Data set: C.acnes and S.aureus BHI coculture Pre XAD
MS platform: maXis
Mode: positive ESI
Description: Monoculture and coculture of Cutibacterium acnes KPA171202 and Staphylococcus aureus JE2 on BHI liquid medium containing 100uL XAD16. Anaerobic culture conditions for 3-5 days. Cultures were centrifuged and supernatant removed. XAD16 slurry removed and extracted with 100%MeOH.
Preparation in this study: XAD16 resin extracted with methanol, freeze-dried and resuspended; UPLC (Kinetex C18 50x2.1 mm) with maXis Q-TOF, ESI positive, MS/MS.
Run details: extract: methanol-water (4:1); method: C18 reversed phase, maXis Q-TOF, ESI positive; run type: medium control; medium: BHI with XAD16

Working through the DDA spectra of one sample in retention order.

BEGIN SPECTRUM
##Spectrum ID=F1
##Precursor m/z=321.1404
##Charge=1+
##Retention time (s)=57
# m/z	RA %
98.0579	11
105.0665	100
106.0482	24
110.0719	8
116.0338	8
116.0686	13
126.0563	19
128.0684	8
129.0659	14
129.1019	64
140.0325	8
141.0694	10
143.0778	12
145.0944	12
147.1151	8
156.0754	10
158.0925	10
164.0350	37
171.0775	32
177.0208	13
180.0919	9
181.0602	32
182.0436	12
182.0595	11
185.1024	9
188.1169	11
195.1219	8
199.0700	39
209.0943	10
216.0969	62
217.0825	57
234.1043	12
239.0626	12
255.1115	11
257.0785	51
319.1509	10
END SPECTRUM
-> C11H21N4O7+; most likely C11H20N4O7 as [M+H]+. No structure assigned.
Candidates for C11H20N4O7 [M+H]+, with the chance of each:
35% Ser-Gln-Ser, NC(=O)CCC(NC(=O)C(N)CO)C(=O)NC(CO)C(=O)O
65% something else
Peaks:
105.0665 = C3H9N2O2+
110.0719 = C5H8N3+
116.0338 = C4H6NO3+
129.0659 = C5H9N2O2+
129.1019 = C6H13N2O+
158.0925 = C6H12N3O2+
164.0350 = C8H6NO3+
181.0602 = C8H9N2O3+
185.1024 = C7H13N4O2+
195.1219 = C8H19O5+
217.0825 = C8H13N2O5+
239.0626 = C5H11N4O7+ (loss of C6H10)

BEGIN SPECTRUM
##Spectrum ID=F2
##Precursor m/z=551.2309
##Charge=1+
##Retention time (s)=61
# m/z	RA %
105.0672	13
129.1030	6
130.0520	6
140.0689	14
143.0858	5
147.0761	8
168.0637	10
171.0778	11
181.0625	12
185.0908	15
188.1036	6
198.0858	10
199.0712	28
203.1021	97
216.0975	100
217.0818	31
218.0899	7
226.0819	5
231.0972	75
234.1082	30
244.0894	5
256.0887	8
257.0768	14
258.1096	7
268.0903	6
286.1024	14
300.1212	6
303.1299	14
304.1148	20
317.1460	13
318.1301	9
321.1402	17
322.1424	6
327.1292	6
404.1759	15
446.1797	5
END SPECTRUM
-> C20H35N6O12+; most likely C20H34N6O12 as [M+H]+. No structure assigned.
Candidates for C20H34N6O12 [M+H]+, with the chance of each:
15% CC(O)C(N)C(=O)NC(CCC(=O)O)C(=O)NC(CO)C(=O)NC(CCC(N)=O)C(=O)NC(CO)C(=O)O (in silico)
85% something else
Peaks:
129.1030 = C6H13N2O+
140.0689 = C5H8N4O+•
143.0858 = C11H11+
147.0761 = C5H11N2O3+
185.0908 = C6H11N5O2+•
188.1036 = C7H14N3O3+
199.0712 = C8H11N2O4+
203.1021 = C8H15N2O4+
216.0975 = C8H14N3O4+
217.0818 = C8H13N2O5+
226.0819 = C9H12N3O4+
231.0972 = C9H15N2O5+
234.1082 = C8H16N3O5+
256.0887 = C5H14N5O7+
257.0768 = C10H13N2O6+
304.1148 = C11H18N3O7+
317.1460 = C12H21N4O6+
318.1301 = C12H20N3O7+
321.1402 = C11H21N4O7+

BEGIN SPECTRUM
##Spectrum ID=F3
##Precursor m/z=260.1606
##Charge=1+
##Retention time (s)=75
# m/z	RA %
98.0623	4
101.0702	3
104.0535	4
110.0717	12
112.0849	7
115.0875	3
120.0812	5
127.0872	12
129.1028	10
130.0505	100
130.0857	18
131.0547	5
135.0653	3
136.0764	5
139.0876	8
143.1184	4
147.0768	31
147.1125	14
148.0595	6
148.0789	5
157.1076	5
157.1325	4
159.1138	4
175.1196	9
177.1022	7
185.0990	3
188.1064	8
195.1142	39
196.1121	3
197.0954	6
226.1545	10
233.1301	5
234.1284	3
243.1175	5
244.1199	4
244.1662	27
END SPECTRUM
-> C11H22N3O4+; most likely C11H21N3O4 as [M+H]+. No structure assigned.
Peaks:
110.0717 = C5H8N3+
120.0812 = C8H10N+
127.0872 = C6H11N2O+
129.1028 = C6H13N2O+
130.0505 = C5H8NO3+
130.0857 = C6H12NO2+
136.0764 = C8H10NO+
139.0876 = C7H11N2O+
147.0768 = C5H11N2O3+
147.1125 = C6H15N2O2+
159.1138 = C7H15N2O2+
177.1022 = C10H13N2O+ (loss of CH9NO3)

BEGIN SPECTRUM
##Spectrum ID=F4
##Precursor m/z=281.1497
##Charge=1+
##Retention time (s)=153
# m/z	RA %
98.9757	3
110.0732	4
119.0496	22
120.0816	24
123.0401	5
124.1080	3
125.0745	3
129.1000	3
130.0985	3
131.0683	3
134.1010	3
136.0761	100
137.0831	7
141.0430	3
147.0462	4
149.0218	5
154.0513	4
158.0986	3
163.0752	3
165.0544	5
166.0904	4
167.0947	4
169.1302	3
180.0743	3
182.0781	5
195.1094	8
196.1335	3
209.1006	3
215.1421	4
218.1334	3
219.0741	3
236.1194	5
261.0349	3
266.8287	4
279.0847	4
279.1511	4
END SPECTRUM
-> C14H21N2O4+; most likely C14H20N2O4 as [M+H]+. No structure assigned. Class: Carboxylic acids and derivatives.
Peaks:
119.0496 = C8H7O+
120.0816 = C8H10N+
123.0401 = C2H7N2O4+
136.0761 = C8H10NO+
165.0544 = C9H9O3+

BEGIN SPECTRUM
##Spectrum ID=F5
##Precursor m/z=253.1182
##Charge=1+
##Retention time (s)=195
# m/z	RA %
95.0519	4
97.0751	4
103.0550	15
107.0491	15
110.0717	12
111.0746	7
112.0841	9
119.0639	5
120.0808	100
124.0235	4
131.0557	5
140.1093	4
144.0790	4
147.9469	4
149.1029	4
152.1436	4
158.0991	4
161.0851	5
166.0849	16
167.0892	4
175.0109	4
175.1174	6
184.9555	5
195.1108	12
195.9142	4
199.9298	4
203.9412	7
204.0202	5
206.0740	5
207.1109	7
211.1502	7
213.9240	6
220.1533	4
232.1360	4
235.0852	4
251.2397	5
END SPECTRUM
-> C12H17N2O4+; most likely C12H16N2O4 as [M+H]+. No structure assigned. Class: Carboxylic acids and derivatives.
Candidates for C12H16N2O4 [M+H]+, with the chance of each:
7% Ser-phe, NC(CO)C(=O)NC(Cc1ccccc1)C(=O)O
4% H-Phe-Ser-OH, NC(Cc1ccccc1)C(=O)NC(CO)C(=O)O
89% something else
Peaks:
97.0751 = C5H9N2+
103.0550 = C8H7+
107.0491 = C7H7O+
120.0808 = C8H10N+

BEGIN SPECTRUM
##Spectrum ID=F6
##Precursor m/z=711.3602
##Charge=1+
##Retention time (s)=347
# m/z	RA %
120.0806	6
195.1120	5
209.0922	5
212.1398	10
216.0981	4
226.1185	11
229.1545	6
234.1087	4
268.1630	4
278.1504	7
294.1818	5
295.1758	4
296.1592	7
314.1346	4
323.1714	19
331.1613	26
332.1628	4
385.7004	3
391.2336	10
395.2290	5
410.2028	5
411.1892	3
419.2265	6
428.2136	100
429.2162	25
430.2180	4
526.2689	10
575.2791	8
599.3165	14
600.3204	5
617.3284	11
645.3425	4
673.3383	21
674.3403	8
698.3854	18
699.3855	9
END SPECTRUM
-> Formula only (level 4): C39H44F2N8O3, [M+H]+.
Peaks:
120.0806 = C8H10N+
209.0922 = C10H13N2O3+
226.1185 = C10H16N3O3+
229.1545 = C11H21N2O3+
268.1630 = C14H20F2N3+
278.1504 = C14H20N3O3+
294.1818 = C15H24N3O3+
323.1714 = C16H19N8+
419.2265 = C22H29F2N4O2+
617.3284 = C36H43F2N4O3+ (loss of C3H2N4)
673.3383 = C39H42FN8O2+ (loss of H3FO)

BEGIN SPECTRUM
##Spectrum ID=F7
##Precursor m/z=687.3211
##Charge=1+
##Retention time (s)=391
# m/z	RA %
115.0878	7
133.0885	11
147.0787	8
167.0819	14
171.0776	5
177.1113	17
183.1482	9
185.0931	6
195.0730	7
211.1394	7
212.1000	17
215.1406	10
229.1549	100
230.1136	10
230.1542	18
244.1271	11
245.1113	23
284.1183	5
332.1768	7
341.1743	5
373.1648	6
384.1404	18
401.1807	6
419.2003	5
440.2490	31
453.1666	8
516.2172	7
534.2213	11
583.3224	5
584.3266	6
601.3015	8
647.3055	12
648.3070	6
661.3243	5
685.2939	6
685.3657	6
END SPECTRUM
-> Level 4: C36H40F2N8O4 | [M+H]+.
Peaks:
171.0776 = C4H12FN2O4+
211.1394 = C6H19N4O4+
212.1000 = C10H12F2N3+
215.1406 = C8H16FN6+
229.1549 = C11H21N2O3+
230.1136 = C9H16N3O4+
647.3055 = C34H39F2N7O4+•

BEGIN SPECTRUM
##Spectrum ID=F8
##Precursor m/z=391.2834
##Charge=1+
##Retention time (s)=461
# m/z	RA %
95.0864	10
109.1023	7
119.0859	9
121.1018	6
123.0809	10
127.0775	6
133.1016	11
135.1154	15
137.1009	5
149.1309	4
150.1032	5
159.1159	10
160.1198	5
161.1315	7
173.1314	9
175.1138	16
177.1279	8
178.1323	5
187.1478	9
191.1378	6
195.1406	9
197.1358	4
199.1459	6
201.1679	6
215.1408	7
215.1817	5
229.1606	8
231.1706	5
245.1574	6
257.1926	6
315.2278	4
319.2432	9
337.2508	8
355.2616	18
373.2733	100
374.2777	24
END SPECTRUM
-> Composition C24H39O4+; not identified further.
Peaks:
95.0864 = C7H11+
119.0859 = C9H11+
121.1018 = C9H13+
123.0809 = C8H11O+
133.1016 = C10H13+
159.1159 = C12H15+
177.1279 = C12H17O+
187.1478 = C14H19+
319.2432 = C24H31+ (loss of H8O4)
373.2733 = C24H37O3+ (loss of H2O)

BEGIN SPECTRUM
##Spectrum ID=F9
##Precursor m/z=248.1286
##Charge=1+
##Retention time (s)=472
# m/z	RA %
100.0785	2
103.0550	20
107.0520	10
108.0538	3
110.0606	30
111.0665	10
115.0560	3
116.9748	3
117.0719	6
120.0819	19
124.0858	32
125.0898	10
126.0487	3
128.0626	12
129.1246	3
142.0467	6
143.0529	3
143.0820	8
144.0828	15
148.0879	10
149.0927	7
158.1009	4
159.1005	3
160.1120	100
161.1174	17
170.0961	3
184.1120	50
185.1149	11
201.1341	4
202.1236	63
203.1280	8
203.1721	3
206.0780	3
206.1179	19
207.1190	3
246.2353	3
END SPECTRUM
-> C14H18NO3+; most likely C14H17NO3 as [M+H]+. No structure assigned. Class: Carboxylic acids and derivatives.
Candidates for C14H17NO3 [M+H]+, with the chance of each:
45% 2-(4-oxopent-2-en-2-ylamino)-3-phenylpropanoic acid, CC(=O)C=C(C)NC(Cc1ccccc1)C(=O)O
55% something else
Peaks:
103.0550 = C8H7+
110.0606 = C6H8NO+
128.0626 = C10H8+•
160.1120 = C11H14N+ (loss of C3H4O3)
184.1120 = C13H14N+ (loss of CH2O2 + H2O)
202.1236 = C13H16NO+ (loss of CH2O2)
206.1179 = C12H16NO2+ (loss of C2H2O)
